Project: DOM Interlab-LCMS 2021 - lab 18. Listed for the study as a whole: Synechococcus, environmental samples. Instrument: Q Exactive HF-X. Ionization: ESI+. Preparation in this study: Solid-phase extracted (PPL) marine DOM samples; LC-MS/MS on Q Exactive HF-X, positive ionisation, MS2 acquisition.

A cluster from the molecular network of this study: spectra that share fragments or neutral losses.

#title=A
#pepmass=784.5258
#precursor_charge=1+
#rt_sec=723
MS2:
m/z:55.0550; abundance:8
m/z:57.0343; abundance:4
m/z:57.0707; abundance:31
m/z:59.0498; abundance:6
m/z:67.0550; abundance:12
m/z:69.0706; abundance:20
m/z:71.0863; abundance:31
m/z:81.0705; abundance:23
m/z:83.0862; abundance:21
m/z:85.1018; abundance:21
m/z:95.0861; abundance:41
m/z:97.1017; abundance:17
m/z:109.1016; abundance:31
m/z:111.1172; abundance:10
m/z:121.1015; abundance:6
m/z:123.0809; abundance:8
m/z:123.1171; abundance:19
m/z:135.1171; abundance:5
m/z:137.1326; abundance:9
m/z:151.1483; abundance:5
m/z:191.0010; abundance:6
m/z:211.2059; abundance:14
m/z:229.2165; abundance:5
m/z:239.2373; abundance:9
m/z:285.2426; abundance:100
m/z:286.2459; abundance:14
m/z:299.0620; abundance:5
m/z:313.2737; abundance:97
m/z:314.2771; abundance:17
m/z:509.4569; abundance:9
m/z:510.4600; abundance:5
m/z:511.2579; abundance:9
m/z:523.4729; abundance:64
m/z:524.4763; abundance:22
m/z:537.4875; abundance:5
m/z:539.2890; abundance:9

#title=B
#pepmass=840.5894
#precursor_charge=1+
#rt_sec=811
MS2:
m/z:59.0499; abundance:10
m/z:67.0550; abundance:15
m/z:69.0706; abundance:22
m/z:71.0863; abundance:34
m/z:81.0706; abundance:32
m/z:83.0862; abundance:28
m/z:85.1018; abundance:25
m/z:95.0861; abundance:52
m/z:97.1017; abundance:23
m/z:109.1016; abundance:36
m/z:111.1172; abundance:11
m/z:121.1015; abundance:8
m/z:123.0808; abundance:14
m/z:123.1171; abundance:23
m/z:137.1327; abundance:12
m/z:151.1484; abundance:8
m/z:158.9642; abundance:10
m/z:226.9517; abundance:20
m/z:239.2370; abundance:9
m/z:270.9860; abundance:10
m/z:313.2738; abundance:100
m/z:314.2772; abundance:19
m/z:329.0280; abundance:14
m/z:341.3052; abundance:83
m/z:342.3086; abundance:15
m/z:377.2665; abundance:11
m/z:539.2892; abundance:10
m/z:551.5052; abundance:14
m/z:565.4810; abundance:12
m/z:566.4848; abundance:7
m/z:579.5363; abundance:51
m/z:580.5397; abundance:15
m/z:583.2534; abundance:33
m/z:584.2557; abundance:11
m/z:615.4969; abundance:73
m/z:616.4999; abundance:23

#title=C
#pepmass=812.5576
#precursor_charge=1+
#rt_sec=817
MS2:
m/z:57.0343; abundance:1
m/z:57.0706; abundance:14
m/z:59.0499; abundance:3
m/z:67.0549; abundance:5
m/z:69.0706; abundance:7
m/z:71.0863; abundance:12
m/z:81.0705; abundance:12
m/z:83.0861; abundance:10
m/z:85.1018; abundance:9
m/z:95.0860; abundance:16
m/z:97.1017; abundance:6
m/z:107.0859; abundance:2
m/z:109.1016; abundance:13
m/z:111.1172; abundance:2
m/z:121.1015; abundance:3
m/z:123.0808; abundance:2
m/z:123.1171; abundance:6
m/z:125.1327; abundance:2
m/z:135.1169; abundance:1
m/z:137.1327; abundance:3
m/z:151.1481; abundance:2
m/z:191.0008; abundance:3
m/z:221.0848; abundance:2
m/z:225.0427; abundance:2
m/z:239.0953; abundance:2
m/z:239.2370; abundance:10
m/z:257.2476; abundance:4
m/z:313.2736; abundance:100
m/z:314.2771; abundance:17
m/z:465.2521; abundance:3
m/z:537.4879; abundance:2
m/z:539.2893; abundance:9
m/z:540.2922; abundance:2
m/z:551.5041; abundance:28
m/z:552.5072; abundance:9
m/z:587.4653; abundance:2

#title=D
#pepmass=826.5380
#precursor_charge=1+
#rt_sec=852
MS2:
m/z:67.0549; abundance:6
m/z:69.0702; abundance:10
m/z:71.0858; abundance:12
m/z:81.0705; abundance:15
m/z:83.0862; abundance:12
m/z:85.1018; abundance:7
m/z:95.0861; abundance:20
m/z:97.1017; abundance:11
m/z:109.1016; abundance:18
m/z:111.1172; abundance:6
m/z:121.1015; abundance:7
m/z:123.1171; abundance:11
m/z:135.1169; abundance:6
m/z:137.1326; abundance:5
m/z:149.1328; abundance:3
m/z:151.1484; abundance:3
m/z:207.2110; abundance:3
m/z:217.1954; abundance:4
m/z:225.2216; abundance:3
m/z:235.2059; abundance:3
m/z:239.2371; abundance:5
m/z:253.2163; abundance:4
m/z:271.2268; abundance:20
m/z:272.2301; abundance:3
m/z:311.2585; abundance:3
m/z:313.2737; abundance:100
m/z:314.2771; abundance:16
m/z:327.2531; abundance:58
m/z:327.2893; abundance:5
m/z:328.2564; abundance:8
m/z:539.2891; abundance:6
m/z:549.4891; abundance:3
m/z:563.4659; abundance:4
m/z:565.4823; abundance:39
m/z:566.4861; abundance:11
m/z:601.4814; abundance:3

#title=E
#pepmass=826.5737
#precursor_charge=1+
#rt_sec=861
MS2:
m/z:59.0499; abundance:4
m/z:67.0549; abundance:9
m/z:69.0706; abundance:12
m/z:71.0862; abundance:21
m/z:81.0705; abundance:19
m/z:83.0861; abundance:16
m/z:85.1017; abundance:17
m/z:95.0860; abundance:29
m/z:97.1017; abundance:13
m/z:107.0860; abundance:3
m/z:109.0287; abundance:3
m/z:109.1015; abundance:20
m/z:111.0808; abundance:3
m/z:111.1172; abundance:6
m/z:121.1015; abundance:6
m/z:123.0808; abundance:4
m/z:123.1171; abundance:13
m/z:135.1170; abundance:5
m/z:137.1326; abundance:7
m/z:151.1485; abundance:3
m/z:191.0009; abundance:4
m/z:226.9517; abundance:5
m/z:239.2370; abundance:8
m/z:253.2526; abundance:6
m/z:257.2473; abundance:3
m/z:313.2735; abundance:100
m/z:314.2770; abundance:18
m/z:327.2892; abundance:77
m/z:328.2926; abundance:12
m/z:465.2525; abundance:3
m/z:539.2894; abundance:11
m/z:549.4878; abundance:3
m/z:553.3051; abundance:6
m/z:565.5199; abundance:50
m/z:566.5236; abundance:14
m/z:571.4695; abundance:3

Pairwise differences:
A to E: +42.0479, +C3H6
A to D: +42.0122, +C2H2O
A to C: +28.0318, +C2H4
A to B: +56.0636, +C4H8

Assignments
A: SQDG 14:0_16:0, C39H74O12S, [M+NH4]+; sulfoquinovosyldiacylglycerol by its class-specific fragments.
E: Level 3: SQDG 16:0_17:0 | C42H80O12S | [M+NH4]+. The spectrum gives chain length, not branching or attachment site.
D: Formula C41H76O13S ([M+NH4]+), rings plus double bonds: 4. No structure assigned.
C: Peaks explained: 551.5041 C35H67O4+, 313.2736 C19H37O3+. [M+NH4]+ of SQDG 16:0_16:0, C41H78O12S (rule-based lipid annotation). Branching and the place of the chain on the backbone are not determined.
B: The ion is C43H86NO12S+. Class: Glycerolipids. Estimated probability 0.99.
